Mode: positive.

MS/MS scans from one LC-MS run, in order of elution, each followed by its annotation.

{"spectrum_id": 1740, "collision_energy": 35, "retention_time_s": 415, "precursor_charge": "1+", "prec_mz": 132.0768, "mz": [87.0558, 90.0555, 114.0666, 132.0769], "RelativeIntensity": [0.03, 1.00, 0.03, 0.99], "assignment": ["", "C3H8NO2+ loss of CH2N2", "", "C4H10N3O2+ (precursor)"]}
Interpretation: Ion C4H10N3O2+; neutral C4H9N3O2, RDBE 2; structure open.

{"spectrum_id": 1749, "collision_energy": 35, "retention_time_s": 417, "precursor_charge": "1+", "prec_mz": 230.0955, "mz": [60.0816, 100.0220, 127.0326, 186.1061, 230.0961], "RelativeIntensity": [0.23, 0.02, 1.00, 0.39, 0.06], "assignment": ["C3H10N+ protonated trimethylamine", "C4H6NS+", "C5H7N2S+", "C8H16N3S+ loss of CO2", "C9H16N3O2S+ (precursor)"]}
Interpretation: Putatively Ergothioneine (C9H15N3O2S, [M+H]+): C[N+](C)(C)C(Cc1c[nH]c(=S)[nH]1)C(=O)[O-]

{"spectrum_id": 1756, "collision_energy": 35, "retention_time_s": 419, "precursor_charge": "1+", "prec_mz": 515.2128, "mz": [86.0971, 104.1074, 124.9998, 184.0735, 258.1102], "RelativeIntensity": [0.04, 1.00, 0.03, 0.04, 0.42], "assignment": ["", "C5H14NO+", "", "C5H15NO4P+", ""]}
Interpretation: Composition C16H41N2O12P2+; not identified further.
Structure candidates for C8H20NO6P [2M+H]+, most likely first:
  Glycero-3-phosphocholine, C[N+](C)(C)CCOP(=O)([O-])OCC(O)CO (0.30)
  something else (0.70)

{"spectrum_id": 1762, "collision_energy": 35, "retention_time_s": 420, "precursor_charge": "1+", "prec_mz": 309.1287, "mz": [81.0340, 84.0449, 85.0290, 97.0289, 114.0552, 127.0394, 130.0500, 142.0500, 144.0656, 147.0766, 157.0610, 159.0762, 162.0549, 176.0708, 180.0655, 192.0657, 194.0813, 208.0605, 209.0919, 225.0871, 226.0713, 227.1030, 228.0865, 237.0871, 238.0711, 256.0816, 273.1081, 291.1182], "RelativeIntensity": [0.20, 0.16, 0.07, 0.50, 0.07, 0.07, 1.00, 0.19, 0.06, 0.14, 0.12, 0.08, 0.06, 0.08, 0.06, 0.14, 0.07, 0.87, 0.12, 0.65, 0.12, 0.05, 0.05, 0.12, 0.22, 0.19, 0.42, 0.07], "assignment": ["C5H5O+", "C4H6NO+", "C4H5O2+", "C5H5O2+", "C5H8NO2+", "C6H7O3+", "C5H8NO3+", "C6H8NO3+", "C6H10NO3+", "C5H11N2O3+", "C6H9N2O3+", "C6H11N2O3+", "C9H8NO2+", "C10H10NO2+", "C9H10NO3+", "C10H10NO3+", "C10H12NO3+", "C10H10NO4+", "C10H13N2O3+", "C10H13N2O4+ loss of CH8O4", "C10H12NO5+ loss of CH9NO3", "C10H15N2O4+ loss of CH6O4", "C10H14NO5+ loss of CH7NO3", "C11H13N2O4+ loss of H8O4", "C11H12NO5+ loss of H9NO3", "C11H14NO6+ loss of 2 H2O + NH3", "C11H17N2O6+ loss of 2 H2O", "C11H19N2O7+ loss of H2O"]}
Interpretation: C11H21N2O8+; most likely C11H20N2O8 as [M+H]+. No structure assigned. Likely class: Carboxylic acids and derivatives.
Structure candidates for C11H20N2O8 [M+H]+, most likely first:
  NC(=O)CCC(NCC(=O)C(O)C(O)C(O)CO)C(=O)O (0.45)
  NC(=O)CCC(NC(C=O)C(O)C(O)C(O)CO)C(=O)O (in silico) (0.03)
  something else (0.52)

{"spectrum_id": 1771, "collision_energy": 35, "retention_time_s": 422, "precursor_charge": "1+", "prec_mz": 186.1058, "mz": [60.0815, 127.0326, 186.1063], "RelativeIntensity": [0.12, 0.50, 1.00], "assignment": ["C3H10N+", "C5H7N2S+ loss of C3H9N", "C8H16N3S+ (precursor)"]}
Interpretation: Composition C8H16N3S+; not identified further.
Structure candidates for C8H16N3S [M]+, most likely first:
  C[N+](C)(C)CCc1c[nH]c(=S)[nH]1 (0.26)
  something else (0.74)

{"spectrum_id": 1779, "collision_energy": 35, "retention_time_s": 424, "precursor_charge": "1+", "prec_mz": 129.0661, "mz": [83.0610, 88.0511, 88.0762, 129.0661], "RelativeIntensity": [1.00, 0.03, 0.14, 0.61], "assignment": ["C4H7N2+ loss of CH2O2", "", "", "C5H9N2O2+ (precursor)"]}
Interpretation: Composition C5H9N2O2+; not identified further.

{"spectrum_id": 1794, "collision_energy": 35, "retention_time_s": 427, "precursor_charge": "1+", "prec_mz": 258.1098, "mz": [60.0815, 86.0970, 104.1074, 125.0000, 184.0735, 258.1100], "RelativeIntensity": [0.02, 0.06, 1.00, 0.11, 0.11, 0.08], "assignment": ["C3H10N+", "C5H12N+", "C5H14NO+", "C2H6O4P+", "C5H15NO4P+ loss of C3H6O2", "C8H21NO6P+ (precursor)"]}
Interpretation: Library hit: Glycero-3-phosphocholine; C8H20NO6P; [M+H]+; C[N+](C)(C)CCOP(=O)([O-])OCC(O)CO.

{"spectrum_id": 1811, "collision_energy": 35, "retention_time_s": 431, "precursor_charge": "1+", "prec_mz": 126.0221, "mz": [84.0814, 98.0605, 108.0118, 108.9956, 126.0222], "RelativeIntensity": [0.02, 0.02, 0.43, 0.02, 1.00], "assignment": ["", "", "C2H6NO2S+ loss of H2O", "C2H5O3S+ loss of NH3", "C2H8NO3S+ (precursor)"]}
Interpretation: Composition C2H8NO3S+; not identified further. May be an in-source fragment.

{"spectrum_id": 1812, "collision_energy": 35, "retention_time_s": 432, "precursor_charge": "1+", "prec_mz": 110.0716, "mz": [56.0503, 81.0454, 82.0531, 83.0610, 92.0170, 93.0452, 110.0716], "RelativeIntensity": [0.01, 0.02, 0.01, 0.26, 0.07, 0.19, 1.00], "assignment": ["", "C4H5N2+ loss of CH3N", "", "C4H7N2+ loss of HCN", "", "C5H5N2+ loss of NH3", "C5H8N3+ (precursor)"]}
Interpretation: Composition C5H8N3+; not identified further. May be an in-source fragment.

{"spectrum_id": 1818, "collision_energy": 35, "retention_time_s": 433, "precursor_charge": "1+", "prec_mz": 147.0763, "mz": [84.0450, 101.0714, 102.0554, 130.0500, 147.0765], "RelativeIntensity": [0.76, 0.09, 0.03, 1.00, 0.09], "assignment": ["C4H6NO+ loss of CH5NO2", "C4H9N2O+ loss of CH2O2", "", "C5H8NO3+ loss of NH3", "C5H11N2O3+ (precursor)"]}
Interpretation: [M+H]+ of C5H10N2O3: Glutamine, NC(=O)CCC(N)C(=O)O.
Structure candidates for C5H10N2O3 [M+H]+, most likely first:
  Glutamine, NC(=O)CCC(N)C(=O)O (0.91)
  something else (0.09)

{"spectrum_id": 1827, "collision_energy": 35, "retention_time_s": 435, "precursor_charge": "1+", "prec_mz": 171.0763, "mz": [84.0450, 130.0500], "RelativeIntensity": [0.99, 1.00], "assignment": ["C4H6NO+ loss of C3H5NO2", "C5H8NO3+ loss of C2H3N"]}
Interpretation: Composition C7H11N2O3+; not identified further.

{"spectrum_id": 1843, "collision_energy": 35, "retention_time_s": 438, "precursor_charge": "1+", "prec_mz": 230.0956, "mz": [60.0816, 127.0326, 186.1061, 230.0957], "RelativeIntensity": [0.22, 1.00, 0.38, 0.06], "assignment": ["C3H10N+ protonated trimethylamine", "C5H7N2S+", "C8H16N3S+ loss of CO2", "C9H16N3O2S+ (precursor)"]}
Interpretation: [M+H]+, C9H15N3O2S, C[N+](C)(C)C(Cc1c[nH]c(=S)[nH]1)C(=O)[O-], Ergothioneine [level 2]
